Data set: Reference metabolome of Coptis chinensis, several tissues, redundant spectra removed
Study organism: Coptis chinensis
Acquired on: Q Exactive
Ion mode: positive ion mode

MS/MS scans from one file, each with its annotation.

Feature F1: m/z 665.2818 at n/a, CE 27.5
Tall (> 40 %): 665.2811 [C32H40F3N4O8+ (precursor)] 285.0757 [C16H13O5+] | Medium (10–40 %): 648.2519 [C32H37F3N3O8+] 647.2676 [C32H38F3N4O7+] 633.2535 [C31H36F3N4O7+] 629.2603 [C32H36F3N4O6+] 615.2438 [C31H34F3N4O6+] 605.2592 [C30H36F3N4O6+] 525.2101 464.1795 [C23H25F3N3O4+] 447.1271 432.1532 [C22H21F3N3O3+] 414.1455 [C21H21FN3O5+] 369.1444 356.1371 [C20H17F3N3+] 337.1198 336.1153 335.1032 324.1456 323.1388 309.1230 192.1017 [C11H14NO2+]
Assignment: C32H40F3N4O8+ fits the precursor and fragments; [M+H]+ of C32H39F3N4O8. Structure not assigned.

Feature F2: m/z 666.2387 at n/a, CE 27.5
Tall (> 40 %): 666.2390 [C31H40NO15+ (precursor)] 342.1335 [C19H20NO5+] | Medium (10–40 %): 324.1230 [C19H18NO4+] 206.0812 [C11H12NO3+] 189.0784 [C11H11NO2+•] 188.0706 [C11H10NO2+] | Short (≤ 10 %): 311.0915 293.0812 [C18H13O4+] 283.0973 275.0700 [C18H11O3+] 190.0865 [C11H12NO2+] 178.0857 [C10H12NO2+] 163.0389 149.0597 [C9H9O2+] 135.0442 [C8H7O2+] 127.0393 97.0291 85.0291 [C4H5O2+] 69.0343
Assignment: Composition C31H40NO15+; not identified further. Estimated probability 0.96.

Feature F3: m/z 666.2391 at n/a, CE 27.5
Tall (> 40 %): 666.2410 [C31H40NO15+ (precursor)] 342.1335 [C19H20NO5+] | Medium (10–40 %): 324.1228 [C19H18NO4+] 206.0813 [C11H12NO3+] 189.0784 [C11H11NO2+•] 188.0706 [C11H10NO2+] | Short (≤ 10 %): 504.1279 458.1244 293.0810 275.0704 [C18H11O3+] 247.0746 207.0652 [C11H11O4+] 190.0860 [C11H12NO2+] 178.0865 [C10H12NO2+] 164.0703 163.0386 149.0599 [C9H9O2+] 135.0444 [C8H7O2+] 127.0394 97.0289 85.0282 [C4H5O2+] 69.0335
Assignment: Composition C31H40NO15+; not identified further. Estimated probability 0.96.

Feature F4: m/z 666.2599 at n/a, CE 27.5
Tall (> 40 %): 166.0862 [C9H12NO2+] 120.0810 | Short (≤ 10 %): 149.0598 131.0491 103.0546
Assignment: The ion is best explained as C28H44NO17+.

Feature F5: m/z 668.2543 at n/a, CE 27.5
Tall (> 40 %): 668.2545 [C31H42NO15+ (precursor)] 207.0652 [C11H11O4+] 175.0389 [C10H7O3+] | Medium (10–40 %): 650.2408 471.1731 453.1630 [C21H27NO10+•] 452.1551 [C21H26NO10+] 434.1437 [C21H24NO9+] 205.0498 [C11H9O4+] 194.0808 [C10H12NO3+] 176.0705 [C10H10NO2+] 147.0441 [C9H7O2+] 119.0494 [C8H7O+] 116.0709 [C5H10NO2+] 98.0605 [C5H8NO+] 87.0446 [C4H7O2+] | Short (≤ 10 %): 470.1659 [C21H28NO11+] 443.1776 [C17H31O13+] 177.0543 [C10H9O3+] 137.0599 [C8H9O2+] 91.0549 [C7H7+] 70.0659 [C4H8N+]
Assignment: Composition C31H42NO15+; not identified further. Estimated probability 0.98.

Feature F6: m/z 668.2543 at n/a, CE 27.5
Tall (> 40 %): 668.2560 [C31H42NO15+ (precursor)] 207.0652 [C11H11O4+] 175.0390 [C10H7O3+] | Medium (10–40 %): 650.2418 471.1738 [C21H29NO11+•] 452.1550 [C21H26NO10+] 205.0496 [C11H9O4+] 194.0811 [C10H12NO3+] 176.0706 [C10H10NO2+] 147.0440 [C9H7O2+] 119.0496 [C8H7O+] 116.0709 [C5H10NO2+] 98.0606 [C5H8NO+] 87.0446 [C4H7O2+] | Short (≤ 10 %): 453.1626 443.1794 434.1455 [C21H24NO9+] 177.0549 [C10H9O3+] 134.0601 [C8H8NO+] 91.0548 [C7H7+] 85.0291 [C4H5O2+] 70.0660 [C4H8N+]
Assignment: Composition C31H42NO15+; not identified further. Estimated probability 0.98.

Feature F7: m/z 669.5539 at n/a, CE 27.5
Tall (> 40 %): 346.2715 [C20H37NNaO2+] | Short (≤ 10 %): 571.4742 97.0651 67.0552
Assignment: Composition C40H74N2NaO4+; not identified further. Estimated probability 0.96.

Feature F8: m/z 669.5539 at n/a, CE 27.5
Tall (> 40 %): 346.2715 [C20H37NNaO2+] | Short (≤ 10 %): 571.4742 97.0651 67.0552
Assignment: Composition C40H74N2NaO4+; not identified further. Estimated probability 0.96.

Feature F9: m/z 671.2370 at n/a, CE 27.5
Tall (> 40 %): 336.1227 [C20H18NO4+] | Medium (10–40 %): 321.0994 [C19H15NO4+•] | Short (≤ 10 %): 671.2395 [C40H35N2O8+ (precursor)] 320.0921 [C19H14NO4+] 306.0761 294.1134 292.0963 [C18H14NO3+]
Assignment: Composition C40H35N2O8+; not identified further. Estimated probability 0.97.

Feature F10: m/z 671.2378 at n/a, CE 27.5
Tall (> 40 %): 336.1230 [C20H18NO4+] | Medium (10–40 %): 321.0994 [C19H15NO4+•] | Short (≤ 10 %): 671.2395 [C40H35N2O8+ (precursor)] 320.0912 [C19H14NO4+] 306.0760 294.1117 [C18H16NO3+] 292.0964 [C18H14NO3+]
Assignment: Composition C40H35N2O8+; not identified further. Estimated probability 0.97.

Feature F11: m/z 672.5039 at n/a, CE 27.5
Tall (> 40 %): 637.4655 [C37H65O8+] 324.1248 294.1128 117.0550 [C5H9O3+] 99.0808 [C6H11O+] 95.0860 [C7H11+] 81.0705 [C6H9+] 71.0862 [C5H11+] | Medium (10–40 %): 595.4600 544.2833 322.1065 271.2269 [C16H31O3+] 137.1334 [C10H17+] 135.1169 [C10H15+] 121.1014 [C9H13+] 109.1017 [C8H13+] 93.0704 [C7H9+] 83.0864 [C6H11+] 69.0708 [C5H9+] 67.0551 [C5H7+] 57.0345 [C3H5O+] 55.0551 [C4H7+]
Assignment: Ion C37H70NO9+, likely [M+NH4]+ of C37H66O9; structure open. Estimated probability 0.90.

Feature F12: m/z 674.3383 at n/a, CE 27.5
Tall (> 40 %): 315.1956 [C20H27O3+] 287.2007 [C19H27O2+] 241.1950 [C18H25+] 85.0291 [C4H5O2+] | Medium (10–40 %): 336.1223 [C20H18NO4+] 334.1068 [C20H16NO4+] 333.2063 [C20H29O4+] 320.0919 [C19H14NO4+] 269.1900 [C19H25O+] 213.1644 [C16H21+] 145.0496 [C6H9O4+] 127.0394 [C6H7O3+] 97.0289 [C5H5O2+] | Short (≤ 10 %): 674.3333 [C32H52NO14+ (precursor)] 315.2310 241.1702 199.1482 109.1020 [C8H13+] 109.0287 [C6H5O2+] 105.0704 [C8H9+] 81.0341 69.0342 [C4H5O+]
Assignment: Ion C32H52NO14+, likely [M+NH4]+ of C32H48O14; structure open. Class: Prenol lipids. Estimated probability 0.96.

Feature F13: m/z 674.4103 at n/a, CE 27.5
Tall (> 40 %): 423.2734 405.2626 387.2520 369.2423 147.1170 [C11H15+] 145.1011 [C11H13+] 135.1168 [C10H15+] 133.1009 [C10H13+] 131.0857 [C10H11+] 121.1016 [C9H13+] 119.0860 [C9H11+] 109.1017 [C8H13+] 107.0859 [C8H11+] 105.0704 [C8H9+] 95.0861 [C7H11+] 93.0704 [C7H9+] 91.0549 [C7H7+] 85.0293 [C4H5O2+] 81.0706 [C6H9+] 79.0550 [C6H7+] 69.0344 [C4H5O+] 67.0551 [C5H7+]
Assignment: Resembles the [M+NH4]+ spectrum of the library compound (CC(CC(O)C(O)C(C)(C)O)C1CCC2(C)C3CCC4C(C)(C(=O)OC5OC(CO)C(O)C(O)C5O)C(O)CC(O)C45CC35CCC12C, m/z 702.4423); the precursor differs by -C2H4. Formula C34H56O12, [M+NH4]+. The link is tentative.

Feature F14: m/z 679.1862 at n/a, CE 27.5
Tall (> 40 %): 285.0757 [C16H13O5+] | Medium (10–40 %): 447.1281 [C22H23O10+] | Short (≤ 10 %): 661.1761 [C31H33O16+] 351.1549 336.1216 333.1452 320.0905 215.0558 [C9H11O6+] 85.0290 [C4H5O2+] 83.0499
Assignment: Ion C31H35O17+, likely [M+H]+ of C31H34O17; structure open. Class: Flavonoids. Estimated probability 0.96.

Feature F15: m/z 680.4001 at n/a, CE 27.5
Tall (> 40 %): 483.3097 [C30H43O5+] 455.3152 [C29H43O4+] 437.3058 [C29H41O3+] 201.1636 [C15H21+] 199.1482 [C15H19+] 187.1479 [C14H19+] 175.1481 [C13H19+] | Medium (10–40 %): 617.3681 [C35H53O9+] 501.3213 [C30H45O6+] 391.3000 [C28H39O+] 337.0901 336.1230 [C20H18NO4+] 334.1076 [C20H16NO4+] 213.1635 [C16H21+] 185.1327 [C14H17+] 173.1323 [C13H17+] 145.1011 [C11H13+] 133.1008 [C10H13+] 119.0859 [C9H11+] 109.1015 [C8H13+] 107.0857 [C8H11+] 95.0859 [C7H11+]
Assignment: Composition C36H58NO11+; not identified further. Estimated probability 0.99.

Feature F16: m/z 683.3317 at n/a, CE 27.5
Tall (> 40 %): 342.1699 [C20H24NO4+] 297.1120 [C18H17O4+] | Medium (10–40 %): 265.0858 [C17H13O3+] 58.0661 [C3H8N+] | Short (≤ 10 %): 683.3359 [C40H47N2O8+ (precursor)] 299.1276 [C18H19O4+] 282.0883 237.0911 [C16H13O2+]
Assignment: Composition C40H47N2O8+; not identified further. Estimated probability 0.99.

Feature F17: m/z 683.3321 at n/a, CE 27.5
Tall (> 40 %): 342.1699 [C20H24NO4+] 297.1119 [C18H17O4+] | Medium (10–40 %): 265.0857 [C17H13O3+] 58.0660 [C3H8N+] | Short (≤ 10 %): 683.3297 [C40H47N2O8+ (precursor)] 299.1280 [C18H19O4+] 282.0890 237.0904 [C16H13O2+]
Assignment: Composition C40H47N2O8+; not identified further. Estimated probability 0.99.

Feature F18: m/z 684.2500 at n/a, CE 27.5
Tall (> 40 %): 684.2494 [C31H42NO16+ (precursor)] 342.1337 [C19H20NO5+] | Medium (10–40 %): 271.0964 [C16H15O4+] 192.1019 [C11H14NO2+] | Short (≤ 10 %): 522.1987 [C25H32NO11+] 504.1859 360.1452 [C19H22NO6+] 324.1253 314.1383 [C18H20NO4+] 293.0814 [C18H13O4+] 283.0956 [C17H15O4+] 253.0855 [C16H13O3+] 251.0702 [C16H11O3+] 239.0704 [C15H11O3+] 211.0756 [C14H11O2+] 208.0965 [C11H14NO3+] 206.0814 [C11H12NO3+] 190.0867 179.0941 164.0710 [C9H10NO2+] 127.0395 [C6H7O3+] 85.0292 [C4H5O2+]
Assignment: Ion C31H42NO16+, likely [M+H]+ of C31H41NO16; structure open. Estimated probability 0.97.

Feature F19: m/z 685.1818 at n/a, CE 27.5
Tall (> 40 %): 685.1813 [C29H27F2N8O10+ (precursor)] | Medium (10–40 %): 609.1269 [C26H19F2N8O8+] 364.0810 337.1258 320.0914 | Short (≤ 10 %): 667.1685 [C29H25F2N8O9+] 651.1425 [C28H21F2N8O9+] 641.1904 [C28H27F2N8O8+] 637.1250 [C27H19F2N8O9+] 625.1549 623.1484 503.1233 468.1445 452.1164 336.1247 336.0867 321.0995 320.0546 319.0820 318.0762 306.0768 174.0551 [C10H8NO2+]
Assignment: C29H27F2N8O10+ fits the precursor and fragments; [M+H]+ of C29H26F2N8O10. Structure not assigned.

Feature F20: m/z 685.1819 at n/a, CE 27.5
Tall (> 40 %): 685.1819 [C26H28F3N8O11+ (precursor)] | Medium (10–40 %): 609.1242 [C23H21F2N7O11+•] 364.0802 320.0915 | Short (≤ 10 %): 667.1729 [C26H26F3N8O10+] 651.1396 [C25H22F3N8O10+] 641.1918 [C25H28F3N8O9+] 625.1580 623.1423 615.5564 597.1559 [C24H24F3N6O9+] 503.1226 468.1447 350.1005 337.1263 336.1223 334.1079 321.0989 318.0763 306.0776 292.0974 290.0806
Assignment: Formula only (level 4): C26H27F3N8O11, [M+H]+.

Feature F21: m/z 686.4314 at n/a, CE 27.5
Tall (> 40 %): 345.3003 [C20H41O4+] 327.2891 [C20H39O3+] 290.2684 [C16H36NO3+] 57.0708 [C4H9+] | Medium (10–40 %): 109.1016 [C8H13+] 97.1016 [C7H13+] 95.0863 [C7H11+] 91.0395 [C3H7O3+] 85.1017 [C6H13+] 85.0291 [C4H5O2+] 83.0861 [C6H11+] 81.0706 [C6H9+] 71.0863 [C5H11+] | Short (≤ 10 %): 338.1368 334.1056 242.2471 [C15H32NO+] 163.0602 [C6H11O5+] 154.1221 [C9H16NO+] 123.1172 [C9H15+] 69.0706 [C5H9+] 67.0552 [C5H7+] 61.0293 [C2H5O2+]
Assignment: Composition C32H64NO14+; not identified further. Class: Glycerolipids. Estimated probability 1.00.

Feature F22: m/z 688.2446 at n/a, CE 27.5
Tall (> 40 %): 166.0863 [C9H12NO2+] 120.0810 | Short (≤ 10 %): 149.0600 131.0491 103.0546
Assignment: Precursor ion composition C30H42NO17+; no structure assigned.

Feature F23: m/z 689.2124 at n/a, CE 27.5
Tall (> 40 %): 689.2122 [C28H35F2N4O14+ (precursor)] 671.2025 [C28H33F2N4O13+] 641.1552 [C26H27F2N4O13+] | Medium (10–40 %): 655.1711 [C27H29F2N4O13+] 627.1768 [C26H29F2N4O12+] 336.1219 | Short (≤ 10 %): 656.1801 640.1467 639.1752 [C27H29F2N4O12+] 626.1297 625.1419 613.1609 611.1751 597.1484 347.2244 340.0822 335.1133 334.1071 322.1067 320.0913 273.1854 58.0660 [C3H8N+]
Assignment: Formula C28H34F2N4O14 ([M+H]+), rings plus double bonds: 13. No structure assigned.

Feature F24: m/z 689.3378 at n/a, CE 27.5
Tall (> 40 %): 365.2322 [C21H33O5+] 347.2217 [C21H31O4+] | Medium (10–40 %): 336.1236 335.1106 334.1073 320.0885 [C16H16O7+•] 319.0830 273.1850 [C18H25O2+] 217.1587 [C15H21O+] 201.1274 [C14H17O+] 183.1169 [C14H15+] 157.1015 [C12H13+] 147.0800 [C10H11O+] 145.1014 [C11H13+] 133.1014 [C10H13+] 131.0859 [C10H11+] 119.0859 [C9H11+] 117.0700 [C9H9+] 109.0652 [C7H9O+] 105.0703 [C8H9+] 91.0547 [C7H7+] 57.0345 [C3H5O+]
Assignment: Composition C33H53O15+; not identified further. Estimated probability 0.93.

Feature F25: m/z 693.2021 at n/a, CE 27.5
Tall (> 40 %): 301.0706 [C16H13O6+] | Short (≤ 10 %): 693.1921 463.1227 336.1239 335.1107 334.1069 320.0896 319.0844 285.0754 231.0868 [C10H15O6+] 153.0546 111.0444 [C6H7O2+] 83.0499 [C5H7O+]
Assignment: Ion C32H37O17+, likely [M+H]+ of C32H36O17; structure open. Class: Flavonoids. Estimated probability 0.94.
